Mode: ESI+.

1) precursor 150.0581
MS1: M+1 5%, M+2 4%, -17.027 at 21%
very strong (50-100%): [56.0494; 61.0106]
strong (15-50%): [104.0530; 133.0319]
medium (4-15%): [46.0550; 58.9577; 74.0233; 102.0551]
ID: Putatively Methionine (C5H11NO2S, [M+H]+): CSCCC(N)C(=O)O. Observed at 19.3 min. Collision energy 50.
Assigned peaks: 56.0494 = C3H6N+ loss of C2H6O2S | 61.0106 = C2H5S+ loss of C3H7NO2 | 102.0551 = C4H8NO2+ loss of CH4S | 104.0530 = C4H10NS+ loss of CH2O2 | 133.0319 = C5H9O2S+ loss of NH3

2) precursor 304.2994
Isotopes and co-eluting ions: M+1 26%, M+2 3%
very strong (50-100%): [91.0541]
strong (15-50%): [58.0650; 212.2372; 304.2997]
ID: [M]+ of C21H38N: Benzododecinium, CCCCCCCCCCCC[N+](C)(C)Cc1ccccc1, or an isomer much like it. Likely class: Benzene and substituted derivatives. Confidence 0.97. Observed at 19.3 min. Collision energy 50.
Assigned peaks: 58.0650 = C3H8N+ | 91.0541 = C7H7+ | 212.2372 = C14H30N+ loss of C7H8 | 304.2997 = C21H38N+ precursor
Chance of each structure for C21H38N [M]+: Benzododecinium, CCCCCCCCCCCC[N+](C)(C)Cc1ccccc1: 0.97 | other: 0.03

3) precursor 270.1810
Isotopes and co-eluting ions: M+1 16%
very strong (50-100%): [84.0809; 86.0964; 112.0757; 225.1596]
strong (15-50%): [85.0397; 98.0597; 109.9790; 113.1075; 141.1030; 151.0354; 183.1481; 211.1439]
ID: Composition C13H24N3O3+; not identified further. Likely class: Carboxylic acids and derivatives. Confidence 0.94. Observed at 19.3 min. Collision energy 50.
Assigned peaks: 84.0809 = C5H10N+ loss of C8H14N2O3 | 85.0397 = C3H5N2O+ loss of C10H19NO2 | 86.0964 = C5H12N+ loss of C8H12N2O3 | 98.0597 = C5H8NO+ loss of C8H16N2O2 | 112.0757 = C6H10NO+ loss of C7H14N2O2 | 113.1075 = C6H13N2+ loss of C7H11NO3 | 141.1030 = C7H13N2O+ loss of C6H11NO2 | 183.1481 = C10H19N2O+ loss of C3H5NO2 | 211.1439 = C11H19N2O2+ loss of C2H5NO | 225.1596 = C12H21N2O2+ loss of CH3NO

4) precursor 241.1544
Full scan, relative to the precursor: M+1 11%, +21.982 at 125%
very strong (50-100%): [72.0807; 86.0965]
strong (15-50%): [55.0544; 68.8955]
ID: Composition C12H21N2O3+; not identified further. Confidence 0.99. Observed at 19.3 min. Collision energy 50.
Assigned peaks: 55.0544 = C4H7+ loss of C8H14N2O3 | 72.0807 = C4H10N+ loss of C8H11NO3 | 86.0965 = C5H12N+ loss of C7H9NO3

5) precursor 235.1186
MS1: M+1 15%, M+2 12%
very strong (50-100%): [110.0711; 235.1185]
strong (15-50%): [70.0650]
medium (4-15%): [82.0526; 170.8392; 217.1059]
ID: Composition C11H15N4O2+; not identified further. Likely class: Carboxylic acids and derivatives. Confidence 1.00. Observed at 19.3 min. Collision energy 50.
Assigned peaks: 70.0650 = C4H8N+ loss of C7H7N3O2 | 110.0711 = C5H8N3+ loss of C6H7NO2 | 235.1185 = C11H15N4O2+ precursor

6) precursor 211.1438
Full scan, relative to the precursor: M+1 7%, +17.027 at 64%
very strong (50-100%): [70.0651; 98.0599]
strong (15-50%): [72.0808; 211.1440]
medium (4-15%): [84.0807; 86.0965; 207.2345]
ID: Composition C11H19N2O2+; not identified further. Likely class: Carboxylic acids and derivatives. Confidence 1.00. Observed at 19.3 min. Collision energy 50.
Assigned peaks: 70.0651 = C4H8N+ loss of C7H11NO2 | 72.0808 = C4H10N+ loss of C7H9NO2 | 84.0807 = C5H10N+ loss of C6H9NO2 | 86.0965 = C5H12N+ loss of C6H7NO2 | 98.0599 = C5H8NO+ loss of C6H11NO | 211.1440 = C11H19N2O2+ precursor

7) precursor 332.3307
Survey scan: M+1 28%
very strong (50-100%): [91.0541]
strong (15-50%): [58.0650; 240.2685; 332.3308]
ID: [M]+ of C23H42N: Benzyl-dimethyl-tetradecylammonium, CCCCCCCCCCCCCC[N+](C)(C)Cc1ccccc1, or an isomer much like it. Likely class: Benzene and substituted derivatives. Confidence 0.97. Observed at 19.4 min. Collision energy 50.
Assigned peaks: 58.0650 = C3H8N+ | 91.0541 = C7H7+ | 240.2685 = C16H34N+ loss of C7H8 | 332.3308 = C23H42N+ precursor
Chance of each structure for C23H42N [M]+: Benzyl-dimethyl-tetradecylammonium, CCCCCCCCCCCCCC[N+](C)(C)Cc1ccccc1: 0.97 | other: 0.03

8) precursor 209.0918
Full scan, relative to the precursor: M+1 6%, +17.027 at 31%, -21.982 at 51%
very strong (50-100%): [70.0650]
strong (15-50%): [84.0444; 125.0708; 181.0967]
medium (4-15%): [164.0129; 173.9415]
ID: Composition C10H13N2O3+; not identified further. Likely class: Carboxylic acids and derivatives. Confidence 1.00. Observed at 19.3 min. Collision energy 50.
Assigned peaks: 70.0650 = C4H8N+ loss of C6H5NO3 | 84.0444 = C4H6NO+ loss of C6H7NO2 | 125.0708 = C6H9N2O+ loss of C4H4O2 | 181.0967 = C9H13N2O2+ loss of CO
Chance of each structure: 1,7-diazatricyclo[7.3.0.03,7]dodecane-2,6,8-trione, O=C1C2CCC(=O)N2C(=O)C2CCCN12 as [M+H]+: 0.21 | Cyclo(Pro-Glu), O=C(O)CCC1NC(=O)C2CCCN2C1=O as [M+H-H2O]+: 0.10 | PyroGlu-Pro, O=C1CCC(C(=O)N2CCCC2C(=O)O)N1 as [M+H-H2O]+: 0.06 | other: 0.63

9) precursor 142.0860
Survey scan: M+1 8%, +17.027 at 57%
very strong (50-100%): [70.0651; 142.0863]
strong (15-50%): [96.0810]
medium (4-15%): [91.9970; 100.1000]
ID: Composition C7H12NO2+; not identified further. Confidence 0.99. Observed at 19.3 min. Collision energy 50.
Assigned peaks: 70.0651 = C4H8N+ loss of C3H4O2 | 96.0810 = C6H10N+ loss of CH2O2 | 142.0863 = C7H12NO2+ precursor

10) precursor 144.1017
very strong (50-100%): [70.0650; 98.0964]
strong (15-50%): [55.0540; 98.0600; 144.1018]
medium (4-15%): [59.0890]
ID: Composition C7H14NO2+; not identified further. Likely class: Carboxylic acids and derivatives. Confidence 1.00. Observed at 19.3 min. Collision energy 50.
Assigned peaks: 55.0540 = C4H7+ loss of C3H7NO2 | 70.0650 = C4H8N+ loss of C3H6O2 | 98.0600 = C5H8NO+ loss of C2H6O | 98.0964 = C6H12N+ loss of CH2O2 | 144.1018 = C7H14NO2+ precursor

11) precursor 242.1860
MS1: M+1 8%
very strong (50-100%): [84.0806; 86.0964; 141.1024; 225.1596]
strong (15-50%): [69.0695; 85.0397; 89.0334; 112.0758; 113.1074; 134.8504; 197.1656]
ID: Likely formula C12H23N3O2 ([M+H]+, ion C12H24N3O2+). Confidence 0.74. Observed at 19.3 min. Collision energy 50.
Assigned peaks: 69.0695 = C5H9+ loss of C7H15N3O2 | 84.0806 = C5H10N+ loss of C7H14N2O2 | 85.0397 = C3H5N2O+ loss of C9H19NO | 86.0964 = C5H12N+ loss of C7H12N2O2 | 112.0758 = C6H10NO+ loss of C6H14N2O | 113.1074 = C6H13N2+ loss of C6H11NO2 | 141.1024 = C7H13N2O+ loss of C5H11NO | 197.1656 = C11H21N2O+ loss of CH3NO | 225.1596 = C12H21N2O2+ loss of NH3
Chance of each structure for C12H23N3O2 [M+H]+: 3-(4-aminobutyl)-6-(2-methylpropyl)piperazine-2,5-dione, CC(C)CC1NC(=O)C(CCCCN)NC1=O: 0.34 | 3-(4-aminobutyl)-6-[(2S)-butan-2-yl]piperazine-2,5-dione, CCC(C)C1NC(=O)C(CCCCN)NC1=O (in silico): 0.12 | other: 0.54

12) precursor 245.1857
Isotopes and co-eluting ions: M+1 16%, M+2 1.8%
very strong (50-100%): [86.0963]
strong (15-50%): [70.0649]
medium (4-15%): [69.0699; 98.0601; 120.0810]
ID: Likely formula C12H24N2O3 ([M+H]+, ion C12H25N2O3+). Likely class: Carboxylic acids and derivatives. Confidence 0.99. Observed at 19.3 min. Collision energy 50.
Assigned peaks: 69.0699 = C5H9+ loss of C7H16N2O3 | 70.0649 = C4H8N+ loss of C8H17NO3 | 86.0963 = C5H12N+ loss of C7H13NO3 | 98.0601 = C5H8NO+ loss of C7H17NO2 | 120.0810 = C8H10N+ loss of C4H15NO3

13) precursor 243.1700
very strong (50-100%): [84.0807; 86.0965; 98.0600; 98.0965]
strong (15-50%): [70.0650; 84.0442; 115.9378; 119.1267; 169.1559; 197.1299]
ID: Composition C12H23N2O3+; not identified further. Confidence 0.96. Observed at 19.3 min. Collision energy 50.
Assigned peaks: 70.0650 = C4H8N+ loss of C8H15NO3 | 84.0442 = C4H6NO+ loss of C8H17NO2 | 84.0807 = C5H10N+ loss of C7H13NO3 | 86.0965 = C5H12N+ loss of C7H11NO3 | 98.0600 = C5H8NO+ loss of C7H15NO2 | 98.0965 = C6H12N+ loss of C6H11NO3

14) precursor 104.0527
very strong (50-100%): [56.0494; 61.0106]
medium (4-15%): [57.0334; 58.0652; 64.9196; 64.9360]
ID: Composition C4H10NS+; not identified further. May be an in-source fragment. Confidence 1.00. Observed at 19.3 min. Collision energy 50.
Assigned peaks: 56.0494 = C3H6N+ loss of CH4S | 58.0652 = C3H8N+ loss of CH2S | 61.0106 = C2H5S+ loss of C2H5N

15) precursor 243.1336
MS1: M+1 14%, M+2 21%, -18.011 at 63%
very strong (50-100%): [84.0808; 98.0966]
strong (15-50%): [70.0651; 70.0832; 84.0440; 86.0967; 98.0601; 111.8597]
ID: Composition C11H19N2O4+; not identified further. Confidence 0.99. Observed at 19.4 min. Collision energy 50.
Assigned peaks: 70.0651 = C4H8N+ loss of C7H11NO4 | 84.0440 = C4H6NO+ loss of C7H13NO3 | 84.0808 = C5H10N+ loss of C6H9NO4 | 86.0967 = C5H12N+ loss of C6H7NO4 | 98.0601 = C5H8NO+ loss of C6H11NO3 | 98.0966 = C6H12N+ loss of C5H7NO4

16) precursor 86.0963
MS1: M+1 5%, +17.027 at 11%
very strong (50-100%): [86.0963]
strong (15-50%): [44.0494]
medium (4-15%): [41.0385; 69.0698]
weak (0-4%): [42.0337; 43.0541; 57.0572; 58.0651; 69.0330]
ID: Composition C5H12N+; not identified further. Confidence 1.00. Observed at 19.3 min. Collision energy 50.
Assigned peaks: 41.0385 = C3H5+ loss of C2H7N | 42.0337 = C2H4N+ loss of C3H8 | 43.0541 = C3H7+ loss of C2H5N | 44.0494 = C2H6N+ loss of C3H6 | 69.0698 = C5H9+ loss of NH3 | 86.0963 = C5H12N+ precursor

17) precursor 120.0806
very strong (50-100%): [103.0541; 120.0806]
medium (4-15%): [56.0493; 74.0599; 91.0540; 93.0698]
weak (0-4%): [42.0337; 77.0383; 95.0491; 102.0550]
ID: Composition C8H10N+; not identified further. May be an in-source fragment. Confidence 1.00. Observed at 19.3 min. Collision energy 50.
Assigned peaks: 56.0493 = C3H6N+ loss of C5H4 | 77.0383 = C6H5+ loss of C2H5N | 91.0540 = C7H7+ loss of CH3N | 93.0698 = C7H9+ loss of HCN | 103.0541 = C8H7+ loss of NH3 | 120.0806 = C8H10N+ precursor

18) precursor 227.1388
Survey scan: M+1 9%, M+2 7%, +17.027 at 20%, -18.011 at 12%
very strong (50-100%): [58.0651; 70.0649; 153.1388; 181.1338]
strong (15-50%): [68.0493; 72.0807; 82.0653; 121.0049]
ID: Likely formula C11H18N2O3 ([M+H]+, ion C11H19N2O3+). Likely class: Carboxylic acids and derivatives. Confidence 0.96. Observed at 19.3 min. Collision energy 50.
Assigned peaks: 58.0651 = C3H8N+ loss of C8H11NO3 | 68.0493 = C4H6N+ loss of C7H13NO3 | 70.0649 = C4H8N+ loss of C7H11NO3 | 72.0807 = C4H10N+ loss of C7H9NO3 | 82.0653 = C5H8N+ loss of C6H11NO3 | 153.1388 = C9H17N2+ loss of C2H2O3 | 181.1338 = C10H17N2O+ loss of CH2O2
Chance of each structure for C11H18N2O3 [M+H]+: cyclo(L-Leu-L-4-Hyp), CC(C)CC1NC(=O)C2CC(O)CN2C1=O: 0.12 | CC(C)CC1NC(=O)C2C(O)CCN2C1=O: 0.10 | CCC(C)C1NC(=O)C2C(O)CCN2C1=O: 0.07 | CCC(C)C1NC(=O)C2CCC(O)N2C1=O: 0.04 | Staphyloamide A, CCC(C)C1NC(=O)C2(O)CCCN2C1=O: 0.04 | other: 0.63

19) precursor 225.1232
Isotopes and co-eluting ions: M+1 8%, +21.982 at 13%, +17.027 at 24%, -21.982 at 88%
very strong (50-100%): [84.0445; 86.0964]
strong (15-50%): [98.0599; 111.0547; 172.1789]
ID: Composition C11H17N2O3+; not identified further. Confidence 0.99. Observed at 19.3 min. Collision energy 50.
Assigned peaks: 84.0445 = C4H6NO+ loss of C7H11NO2 | 86.0964 = C5H12N+ loss of C6H5NO3 | 98.0599 = C5H8NO+ loss of C6H9NO2 | 111.0547 = C5H7N2O+ loss of C6H10O2

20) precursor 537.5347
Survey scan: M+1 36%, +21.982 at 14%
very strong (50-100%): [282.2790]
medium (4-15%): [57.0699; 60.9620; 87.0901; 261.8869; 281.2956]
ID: Composition C34H69N2O2+; not identified further. Likely class: Fatty Acyls. Confidence 1.00. Observed at 19.3 min. Collision energy 50.
Assigned peaks: 57.0699 = C4H9+ | 281.2956 = C18H37N2+ | 282.2790 = C18H36NO+

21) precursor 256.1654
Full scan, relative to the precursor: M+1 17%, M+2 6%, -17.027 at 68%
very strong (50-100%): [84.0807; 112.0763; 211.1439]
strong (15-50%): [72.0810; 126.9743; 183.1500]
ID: Composition C12H22N3O3+; not identified further. Likely class: Carboxylic acids and derivatives. Confidence 0.99. Observed at 19.3 min. Collision energy 50.
Assigned peaks: 72.0810 = C4H10N+ loss of C8H12N2O3 | 84.0807 = C5H10N+ loss of C7H12N2O3 | 112.0763 = C6H10NO+ loss of C6H12N2O2 | 183.1500 = C10H19N2O+ loss of C2H3NO2 | 211.1439 = C11H19N2O2+ loss of CH3NO

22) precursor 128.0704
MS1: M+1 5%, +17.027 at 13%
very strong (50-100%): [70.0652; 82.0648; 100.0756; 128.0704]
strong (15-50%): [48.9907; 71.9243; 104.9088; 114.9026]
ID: Composition C6H10NO2+; not identified further. Confidence 0.99. Observed at 19.3 min. Collision energy 50.
Assigned peaks: 70.0652 = C4H8N+ loss of C2H2O2 | 82.0648 = C5H8N+ loss of CH2O2 | 100.0756 = C5H10NO+ loss of CO | 128.0704 = C6H10NO2+ precursor
Chance of each structure for C6H9NO2 [M+H]+: 5,6,7,7a-tetrahydro-3H-pyrrolo[1,2-c][1,3]oxazol-1-one, O=C1OCN2CCCC12: 0.21 | other: 0.79

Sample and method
Organism: Escherichia coli
MS platform: Thermo Orbitrap Exploris 240
Run details: material: culture supernatant; strain: clinical isolate; time: 4 h; dose: 4x MIC
Dataset: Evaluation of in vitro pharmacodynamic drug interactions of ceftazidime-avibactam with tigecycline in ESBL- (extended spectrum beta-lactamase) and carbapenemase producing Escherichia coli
